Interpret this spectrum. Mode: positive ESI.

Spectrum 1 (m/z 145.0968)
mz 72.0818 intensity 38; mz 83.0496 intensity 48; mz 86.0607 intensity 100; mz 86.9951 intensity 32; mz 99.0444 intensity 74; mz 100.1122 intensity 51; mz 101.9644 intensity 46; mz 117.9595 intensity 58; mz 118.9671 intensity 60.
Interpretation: Composition C6H13N2O2+; not identified further. It comes off at 2.2 min. Collision energy 30.
Peak assignments: 72.0818 C4H10N+ | 83.0496 C5H7O+ | 86.0607 C4H8NO+ | 99.0444 C5H7O2+

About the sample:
Species: Homo sapiens
Acquired on: Agilent 6545 QTOF
Strain: MDA-MB-231
Genotype: control (empty vector)
Extract: 80% methanol
Material: breast cancer cells
Sample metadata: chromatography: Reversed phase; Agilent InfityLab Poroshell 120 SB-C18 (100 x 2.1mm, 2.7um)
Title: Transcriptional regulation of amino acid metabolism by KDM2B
